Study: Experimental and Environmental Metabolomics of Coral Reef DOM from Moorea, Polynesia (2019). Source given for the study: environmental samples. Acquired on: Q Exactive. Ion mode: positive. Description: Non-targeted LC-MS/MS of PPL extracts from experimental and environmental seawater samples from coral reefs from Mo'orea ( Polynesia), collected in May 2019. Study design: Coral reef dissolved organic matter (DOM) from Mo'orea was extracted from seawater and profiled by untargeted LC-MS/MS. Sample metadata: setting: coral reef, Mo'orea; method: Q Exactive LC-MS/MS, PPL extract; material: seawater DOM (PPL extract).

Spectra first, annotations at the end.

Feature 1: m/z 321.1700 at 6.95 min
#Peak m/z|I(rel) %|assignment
81.0702|32|C6H9+
93.0700|31|C7H9+
95.0856|29|C7H11+
105.0700|37|C8H9+
107.0856|38|C8H11+
119.0856|36|C9H11+
123.0806|69|C8H11O+
131.0856|32|C10H11+
133.1013|36|
137.0962|45|C9H13O+
143.0857|29|C11H11+
145.1013|41|
157.1014|45|C12H13+
159.0806|28|C11H11O+
159.1170|42|C12H15+
161.0964|34|C11H13O+
171.1171|35|C13H15+
173.0963|39|C12H13O+
173.1326|42|C13H17+
183.1169|35|C14H15+
187.1119|34|C13H15O+
197.1328|42|C15H17+
201.0912|35|C13H13O2+
201.1275|56|C14H17O+
215.1075|36|C14H15O2+
215.1432|46|C15H19O+
225.1280|38|C16H17O+
229.1228|42|C15H17O2+
243.1384|78|C16H19O2+
257.1540|49|C17H21O2+
261.1490|54|C16H21O3+
271.1333|31|C17H19O3+
275.1646|46|C17H23O3+
285.1490|68|C18H21O3+
303.1595|94|C18H23O4+
321.1705|100|C18H25O5+ precursor
Feature 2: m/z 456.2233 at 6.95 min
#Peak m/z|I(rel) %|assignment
95.0492|31|C6H7O+
107.0857|34|C8H11+
109.0649|35|C7H9O+
119.0856|32|C9H11+
123.0805|29|C8H11O+
161.0962|29|C11H13O+
173.0963|33|C12H13O+
203.1067|33|C13H15O2+
215.1072|30|C14H15O2+
241.1235|33|C16H17O2+
255.1384|38|
269.1176|29|
283.1331|41|
287.1281|33|
297.1487|37|C19H21O3+
301.1440|41|
311.1283|33|C19H19O4+
315.1594|43|C19H23O4+
325.1438|31|C20H21O4+
329.1386|44|C19H21O5+
329.1755|30|C20H25O4+
343.1544|61|C20H23O5+
347.1495|40|C19H23O6+
357.1699|37|C21H25O5+
361.1276|35|C19H21O7+
361.1654|66|C20H25O6+
371.1492|44|C21H23O6+
375.1809|56|C21H27O6+
379.1761|37|C20H27O7+
389.1602|67|C21H25O7+
393.1923|37|C21H29O7+
403.1750|66|C22H27O7+
403.2145|32|
407.1709|59|C21H27O8+
421.1861|100|C22H29O8+
439.2037|39|
Feature 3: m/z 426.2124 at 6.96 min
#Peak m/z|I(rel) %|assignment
107.0856|21|C8H11+
119.0857|21|C9H11+
145.1012|21|
157.1013|21|C12H13+
159.1171|20|C12H15+
161.0963|20|C11H13O+
171.1170|21|C13H15+
201.0913|21|C13H13O2+
225.1281|24|C16H17O+
229.1224|22|C15H17O2+
243.1385|23|C16H19O2+
253.1226|21|
257.1541|23|C17H21O2+
267.1383|26|C18H19O2+
271.1333|30|
285.1490|37|C18H21O3+
295.1332|22|C19H19O3+
299.1283|25|C18H19O4+
299.1646|27|C19H23O3+
303.1595|23|C18H23O4+
313.1439|48|C19H21O4+
313.1804|28|C20H25O3+
317.1386|25|C18H21O5+
317.1754|23|C19H25O4+
327.1596|30|C20H23O4+
331.1546|56|C19H23O5+
341.1387|25|C20H21O5+
345.1704|61|C20H25O5+
349.1653|28|C19H25O6+
359.1494|48|C20H23O6+
363.1810|39|C20H27O6+
373.1646|51|C21H25O6+
373.2029|23|
377.1603|49|C20H25O7+
391.1757|100|C21H27O7+
409.1868|67|C21H29O8+
Feature 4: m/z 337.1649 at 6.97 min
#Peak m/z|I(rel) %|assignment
81.0701|45|C6H9+
93.0700|46|C7H9+
105.0700|51|C8H9+
107.0856|60|C8H11+
109.0649|48|C7H9O+
119.0857|62|C9H11+
121.0649|44|C8H9O+
123.0805|46|C8H11O+
131.0856|45|C10H11+
133.1013|56|
135.0805|47|C9H11O+
145.0861|52|
145.1013|64|
157.1014|65|C12H13+
159.1171|49|C12H15+
161.0963|60|C11H13O+
171.1171|68|C13H15+
173.0964|45|C12H13O+
185.1326|55|C14H17+
199.1120|57|C14H15O+
203.1068|45|C13H15O2+
213.1276|65|C15H17O+
217.1227|47|C14H17O2+
227.1431|51|C16H19O+
231.1382|55|C15H19O2+
241.1227|62|C16H17O2+
245.1176|44|C15H17O3+
245.1540|57|C16H21O2+
255.1383|46|C17H19O2+
259.1334|75|C16H19O3+
273.1490|100|C17H21O3+
291.1596|51|C17H23O4+
301.1439|50|C18H21O4+
319.1544|80|C18H23O5+
319.1909|55|
337.1656|57|C18H25O6+ precursor
Feature 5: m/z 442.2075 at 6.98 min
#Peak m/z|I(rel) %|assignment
95.0493|31|C6H7O+
109.0650|32|C7H9O+
117.0911|42|C6H13O2+
135.0804|29|C9H11O+
173.0962|29|C12H13O+
227.1077|32|C15H15O2+
241.1233|36|C16H17O2+
259.1334|31|C16H19O3+
269.1176|36|
283.1332|30|C18H19O3+
287.1282|42|
301.1440|53|C18H21O4+
311.1646|30|C20H23O3+
315.1229|37|C18H19O5+
315.1596|37|C19H23O4+
319.1546|35|C18H23O5+
329.1385|58|C19H21O5+
329.1754|40|C20H25O4+
333.1331|31|C18H21O6+
343.1542|33|C20H23O5+
343.1911|30|
347.1494|75|C19H23O6+
357.1330|32|C20H21O6+
357.1705|36|
361.1649|52|C20H25O6+
361.2025|30|
365.1599|46|C19H25O7+
375.1441|62|C20H23O7+
375.1819|32|
379.1755|51|C20H27O7+
389.1588|47|C21H25O7+
389.1970|51|
393.1547|64|C20H25O8+
407.1700|100|C21H27O8+
407.2089|46|
425.1779|51|
Feature 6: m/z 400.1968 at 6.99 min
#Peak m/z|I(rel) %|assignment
109.0650|24|C7H9O+
119.0856|23|C9H11+
187.1119|23|C13H15O+
199.1121|28|C14H15O+
203.1069|28|C13H15O2+
217.1227|34|C14H17O2+
227.1074|34|
231.1023|26|
231.1381|28|C15H19O2+
241.1228|33|C16H17O2+
245.1176|47|
259.1333|47|C16H19O3+
269.1541|23|C18H21O2+
273.1126|39|C16H17O4+
273.1488|30|C17H21O3+
277.1438|33|C16H21O4+
287.1281|58|C17H19O4+
287.1644|43|C18H23O3+
291.1232|34|C16H19O5+
291.1595|30|C17H23O4+
301.1441|30|C18H21O4+
305.1389|76|C17H21O5+
315.1229|32|C18H19O5+
315.1595|34|
319.1544|59|C18H23O5+
319.1913|25|
323.1494|38|C17H23O6+
333.1334|63|C18H21O6+
333.1704|40|
337.1652|53|C18H25O6+
347.1489|47|C19H23O6+
347.1862|44|
351.1444|75|C18H23O7+
365.1595|100|C19H25O7+
365.1975|50|
383.1701|50|C19H27O8+
Feature 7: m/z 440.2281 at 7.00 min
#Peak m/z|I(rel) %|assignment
95.0492|21|C6H7O+
107.0856|27|C8H11+
161.0963|21|C11H13O+
229.1227|22|C15H17O2+
241.1231|22|C16H17O2+
257.1178|21|
271.1332|23|
281.1538|25|C19H21O2+
285.1490|26|
299.1284|27|
299.1647|31|C19H23O3+
309.1488|26|C20H21O3+
313.1440|28|C19H21O4+
313.1805|22|C20H25O3+
317.1387|24|
327.1596|52|C20H23O4+
331.1546|29|C19H23O5+
341.1755|38|C21H25O4+
345.1332|33|C19H21O6+
345.1706|47|C20H25O5+
355.1546|32|C21H23O5+
359.1488|29|C20H23O6+
359.1862|49|C21H27O5+
363.1437|24|C19H23O7+
369.1698|23|C22H25O5+
373.1273|22|
373.1653|46|C21H25O6+
377.1593|32|C20H25O7+
377.1975|28|C21H29O6+
387.1808|67|C22H27O6+
391.1379|26|
391.1765|37|C21H27O7+
405.1528|49|
405.1917|100|C22H29O7+
423.1624|33|
423.2036|45|
Feature 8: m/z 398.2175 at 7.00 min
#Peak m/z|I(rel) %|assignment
99.0441|46|C5H7O2+
119.0856|23|C9H11+
131.0704|35|C6H11O3+
157.1013|23|C12H13+
187.1118|22|C13H15O+
215.1071|27|C14H15O2+
225.1284|21|
229.1226|30|
243.1018|26|
243.1384|31|
257.1175|30|
257.1539|29|C17H21O2+
271.1332|30|C17H19O3+
275.1281|29|
285.1128|27|C17H17O4+
285.1489|46|C18H21O3+
289.1438|31|C17H21O4+
299.1644|33|C19H23O3+
303.1230|45|C17H19O5+
303.1595|47|C18H23O4+
313.1437|28|C19H21O4+
317.1386|38|C18H21O5+
317.1752|52|C19H25O4+
321.1336|29|C17H21O6+
321.1702|28|C18H25O5+
331.1177|34|
331.1545|46|C19H23O5+
335.1490|40|C18H23O6+
335.1861|28|C19H27O5+
345.1701|65|C20H25O5+
349.1280|46|
349.1654|38|C19H25O6+
363.1431|64|
363.1809|100|C20H27O6+
381.1535|57|
381.1921|52|C20H29O7+
Feature 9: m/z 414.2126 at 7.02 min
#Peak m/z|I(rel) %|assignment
83.0493|46|C5H7O+
93.0700|24|C7H9+
95.0492|45|C6H7O+
95.0856|39|C7H11+
97.0649|24|C6H9O+
107.0856|28|C8H11+
109.0649|40|C7H9O+
121.1013|26|C9H13+
123.0805|32|C8H11O+
125.0598|45|C7H9O2+
137.0962|28|C9H13O+
139.1118|24|C9H15O+
143.0705|43|C7H11O3+
161.0962|23|C11H13O+
165.0912|67|C10H13O2+
183.1018|100|C10H15O3+
201.1122|34|C10H17O4+
207.1015|29|C12H15O3+
214.1444|26|C11H20NO3+
241.1230|24|
255.1384|23|C17H19O2+
259.1335|26|
273.1491|29|C17H21O3+
287.1283|24|C17H19O4+
301.1442|47|C18H21O4+
315.1597|26|C19H23O4+
319.1546|43|C18H23O5+
329.1388|30|C19H21O5+
333.1704|40|C19H25O5+
347.1495|40|C19H23O6+
347.1866|24|
351.1814|30|C19H27O6+
361.1650|35|C20H25O6+
365.1605|38|C19H25O7+
379.1759|66|C20H27O7+
397.1869|27|C20H29O8+
Feature 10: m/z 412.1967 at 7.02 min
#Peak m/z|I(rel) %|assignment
127.1118|100|C8H15O+
131.0857|25|C10H11+
143.0857|23|C11H11+
145.1013|35|
157.1013|29|C12H13+
159.0806|18|C11H11O+
169.1012|24|C13H13+
171.1169|25|C13H15+
173.0962|20|C12H13O+
175.1120|22|C12H15O+
183.1169|28|C14H15+
185.1326|53|C14H17+
195.1171|41|C15H15+
197.1327|27|C15H17+
199.1483|17|C15H19+
201.1275|33|C14H17O+
209.1329|19|C16H17+
211.1482|19|C16H19+
213.1277|42|C15H17O+
227.1433|24|C16H19O+
271.1330|19|C17H19O3+
271.2057|16|C19H27O+
281.1902|44|
299.1280|19|C18H19O4+
299.2009|25|
317.1383|28|C18H21O5+
331.1540|24|C19H23O5+
345.1331|21|C19H21O6+
349.1646|20|C19H25O6+
359.1485|18|C20H23O6+
359.1846|16|
359.2222|62|
363.1437|27|C19H23O7+
377.1590|46|C20H25O7+
377.1975|22|
395.1698|31|C20H27O8+
Feature 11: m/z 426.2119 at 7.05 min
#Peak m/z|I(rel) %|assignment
107.0856|19|C8H11+
119.0857|22|C9H11+
133.1014|19|
145.1014|20|
157.1013|19|C12H13+
173.0961|20|C12H13O+
197.1326|19|C15H17+
215.1074|20|C14H15O2+
225.1283|23|C16H17O+
229.1227|20|C15H17O2+
243.1384|27|C16H19O2+
253.1235|23|
257.1541|21|C17H21O2+
267.1383|21|C18H19O2+
271.1333|30|
285.1489|41|C18H21O3+
289.1440|19|C17H21O4+
299.1283|25|C18H19O4+
299.1646|27|C19H23O3+
303.1594|28|C18H23O4+
313.1438|47|C19H21O4+
313.1804|19|C20H25O3+
317.1387|25|C18H21O5+
317.1755|23|C19H25O4+
327.1595|30|C20H23O4+
331.1544|57|C19H23O5+
341.1385|24|C20H21O5+
345.1702|55|C20H25O5+
349.1653|31|C19H25O6+
359.1495|50|C20H23O6+
363.1810|43|C20H27O6+
373.1646|55|C21H25O6+
373.2029|24|
377.1604|54|C20H25O7+
391.1757|100|C21H27O7+
409.1864|61|C21H29O8+
Feature 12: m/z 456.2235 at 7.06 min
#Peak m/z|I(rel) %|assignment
95.0493|33|C6H7O+
107.0857|39|C8H11+
109.0649|36|C7H9O+
119.0857|32|C9H11+
135.0806|31|C9H11O+
173.0963|33|C12H13O+
229.1230|34|C15H17O2+
241.1235|34|C16H17O2+
245.1176|31|C15H17O3+
255.1384|36|
269.1176|34|
283.1332|44|
287.1283|36|
297.1490|39|C19H21O3+
301.1440|47|
311.1279|33|C19H19O4+
315.1229|33|
315.1595|44|C19H23O4+
325.1439|33|C20H21O4+
329.1386|44|C19H21O5+
329.1756|32|C20H25O4+
333.1335|32|
343.1544|71|C20H23O5+
347.1494|37|C19H23O6+
357.1704|38|C21H25O5+
361.1653|74|C20H25O6+
371.1489|41|C21H23O6+
375.1809|54|C21H27O6+
379.1760|43|C20H27O7+
389.1601|74|C21H25O7+
393.1924|38|C21H29O7+
403.1750|66|C22H27O7+
403.2145|33|
407.1710|60|C21H27O8+
421.1861|100|C22H29O8+
439.2025|39|
Feature 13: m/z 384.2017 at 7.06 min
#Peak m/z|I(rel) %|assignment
107.0856|20|C8H11+
119.0857|19|C9H11+
133.1012|19|
145.1013|17|
157.1014|19|C12H13+
159.1170|18|C12H15+
171.1169|19|C13H15+
173.0963|18|C12H13O+
187.1119|20|C13H15O+
201.1276|20|C14H17O+
215.1073|20|
229.1228|32|
243.1391|35|C16H19O2+
247.1340|20|C15H19O3+
257.1186|22|
257.1548|25|C17H21O2+
261.1496|24|C16H21O3+
271.1341|41|C17H19O3+
275.1292|22|
275.1651|18|C17H23O3+
285.1498|26|C18H21O3+
285.1859|18|
289.1447|50|C17H21O4+
299.1292|24|
303.1604|51|C18H23O4+
307.1555|39|
317.1397|43|C18H21O5+
321.1711|48|
331.1551|53|C19H23O5+
331.1920|34|
335.1506|45|
349.1285|18|
349.1659|100|C19H25O6+
349.2029|35|
367.1385|18|
367.1768|68|C19H27O7+
Feature 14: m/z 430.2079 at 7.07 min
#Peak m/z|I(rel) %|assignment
107.0857|43|C8H11+
109.0650|51|C7H9O+
119.0857|42|C9H11+
135.0806|41|C9H11O+
173.0962|43|C12H13O+
201.0914|41|C13H13O2+
215.1072|56|C14H15O2+
229.1229|55|C15H17O2+
233.1172|42|C14H17O3+
243.1020|48|
247.1333|40|C15H19O3+
257.1175|56|
261.1126|43|
271.1332|49|C17H19O3+
275.1281|58|
285.1125|53|C17H17O4+
285.1488|43|C18H21O3+
289.1439|57|C17H21O4+
303.1231|72|C17H19O5+
303.1595|47|C18H23O4+
317.1385|85|C18H21O5+
317.1753|48|C19H25O4+
321.1338|54|C17H21O6+
331.1546|48|C19H23O5+
335.1493|95|C18H23O6+
345.1331|52|C19H21O6+
345.1705|65|
349.1648|58|C19H25O6+
353.1599|55|C18H25O7+
363.1439|100|C19H23O7+
363.1815|60|
367.1759|58|C19H27O7+
377.1594|56|C20H25O7+
377.1970|47|
381.1544|84|C19H25O8+
395.1700|94|C20H27O8+
Feature 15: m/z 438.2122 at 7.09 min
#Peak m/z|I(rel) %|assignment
93.0701|18|C7H9+
95.0493|20|C6H7O+
95.0856|18|C7H11+
107.0857|19|C8H11+
109.0650|20|C7H9O+
119.0857|20|C9H11+
145.1013|17|
157.1013|17|C12H13+
161.0963|16|C11H13O+
255.1387|22|C17H19O2+
269.1547|19|C18H21O2+
279.1390|17|C19H19O2+
283.1344|20|
283.1702|17|C19H23O2+
297.1501|29|
301.1447|18|C18H21O4+
311.1653|24|C20H23O3+
315.1604|30|C19H23O4+
325.1446|32|C20H21O4+
325.1813|18|
329.1764|27|
333.1701|29|C19H25O5+
339.1601|20|C21H23O4+
343.1555|42|C20H23O5+
357.1709|45|C21H25O5+
357.2084|20|
361.1664|27|
371.1505|30|C21H23O6+
375.1808|100|C21H27O6+
385.1653|42|C22H25O6+
385.2040|28|
389.1595|34|C21H25O7+
403.1767|87|C22H27O7+
403.2158|31|
421.1858|67|C22H29O8+
438.2147|25|C22H32NO8+ precursor
Feature 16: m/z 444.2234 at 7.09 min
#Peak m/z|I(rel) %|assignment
95.0492|45|C6H7O+
107.0857|43|C8H11+
109.0650|48|C7H9O+
119.0858|45|C9H11+
123.0805|48|C8H11O+
135.0806|45|C9H11O+
167.0709|42|C9H11O3+
173.0962|49|C12H13O+
215.1074|45|C14H15O2+
217.1224|40|C14H17O2+
229.1229|47|C15H17O2+
243.1385|42|C16H19O2+
257.1176|49|
271.1333|56|
275.1281|41|
285.1127|42|
289.1077|40|
289.1439|52|
299.1283|56|C18H19O4+
303.1233|47|
303.1596|43|C18H23O4+
313.1437|44|C19H21O4+
317.1387|69|C18H21O5+
331.1545|84|C19H23O5+
335.1495|47|C18H23O6+
345.1335|47|C19H21O6+
345.1706|43|C20H25O5+
349.1282|46|C18H21O7+
349.1653|78|C19H25O6+
359.1492|58|C20H23O6+
363.1811|53|C20H27O6+
377.1603|97|C20H25O7+
381.1922|40|C20H29O7+
391.1754|67|C21H27O7+
395.1711|69|C20H27O8+
409.1865|100|C21H29O8+
Feature 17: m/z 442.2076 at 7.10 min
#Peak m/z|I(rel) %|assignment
97.0650|4|
99.0442|5|C5H7O2+
99.0806|5|C6H11O+
109.0649|3|
115.0755|10|C6H11O2+
117.0911|100|C6H13O2+
131.0705|4|C6H11O3+
175.1331|42|C9H19O3+
227.1078|3|
233.1750|13|C12H25O4+
251.1855|5|C12H27O5+
255.1382|3|
269.1176|4|
287.1280|4|
301.1437|5|C18H21O4+
315.1226|4|C18H19O5+
315.1595|4|
319.1543|3|
329.1382|6|C19H21O5+
329.1752|4|C20H25O4+
333.1331|4|
347.1487|7|C19H23O6+
347.1864|4|
357.1704|3|
361.1646|5|C20H25O6+
365.1594|4|C19H25O7+
375.1436|7|C20H23O7+
375.1818|4|
379.1753|5|C20H27O7+
389.1582|5|
389.1968|5|
393.1543|7|C20H25O8+
407.1696|10|C21H27O8+
407.2086|5|
425.1789|5|
425.3108|11|
Feature 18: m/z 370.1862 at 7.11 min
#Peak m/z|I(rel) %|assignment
97.0649|38|C6H9O+
115.0755|90|C6H11O2+
119.0856|28|C9H11+
125.0598|28|C7H9O2+
133.1013|27|
145.1014|27|
159.1170|27|C12H15+
173.0963|27|C12H13O+
187.1119|29|C13H15O+
215.1072|38|
229.1227|46|C15H17O2+
233.1176|28|C14H17O3+
236.1284|38|C13H18NO3+
243.1383|32|C16H19O2+
247.1331|40|C15H19O3+
257.1174|41|C16H17O3+
257.1537|30|C17H21O2+
261.1125|29|C15H17O4+
261.1488|30|C16H21O3+
271.1694|27|
275.1280|62|C16H19O4+
275.1640|31|C17H23O3+
289.1437|53|C17H21O4+
289.1794|39|
293.1387|52|C16H21O5+
303.1230|53|C17H19O5+
303.1594|37|
307.1541|68|C17H23O5+
317.1383|42|C18H21O5+
317.1751|66|
321.1336|64|C17H21O6+
335.1487|100|C18H23O6+
335.1859|92|
338.1606|64|C17H24NO6+
353.1594|87|C18H25O7+
353.1968|41|

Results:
1 (321.1700): The ion is C18H25O5+. Confidence 1.00.
2 (456.2233): C22H34NO9+; most likely C22H30O9 as [M+NH4]+. No structure assigned. Confidence 0.96.
3 (426.2124): C21H32NO8+; most likely C21H28O8 as [M+NH4]+. No structure assigned. Confidence 0.97.
4 (337.1649): The ion is C18H25O6+. Confidence 1.00.
5 (442.2075): C21H32NO9+; most likely C21H28O9 as [M+NH4]+. No structure assigned. Confidence 0.98.
6 (400.1968): C19H30NO8+; most likely C19H26O8 as [M+NH4]+. No structure assigned.
7 (440.2281): C22H34NO8+; most likely C22H30O8 as [M+NH4]+. No structure assigned. Confidence 0.96.
8 (398.2175): C20H32NO7+; most likely C20H28O7 as [M+NH4]+. No structure assigned.
9 (414.2126): The ion is C20H32NO8+. Confidence 1.00.
10 (412.1967): C20H30NO8+; most likely C20H26O8 as [M+NH4]+. No structure assigned.
11 (426.2119): C21H32NO8+; most likely C21H28O8 as [M+NH4]+. No structure assigned.
12 (456.2235): C22H34NO9+; most likely C22H30O9 as [M+NH4]+. No structure assigned. Confidence 0.96.
13 (384.2017): C19H30NO7+; most likely C19H26O7 as [M+NH4]+. No structure assigned.
14 (430.2079): C20H32NO9+; most likely C20H28O9 as [M+NH4]+. No structure assigned.
15 (438.2122): C22H32NO8+; most likely C22H28O8 as [M+NH4]+. No structure assigned. Confidence 0.96.
16 (444.2234): C21H34NO9+; most likely C21H30O9 as [M+NH4]+. No structure assigned. Confidence 0.93.
17 (442.2076): C21H32NO9+; most likely C21H28O9 as [M+NH4]+. No structure assigned.
18 (370.1862): The ion is C18H28NO7+. Confidence 1.00.
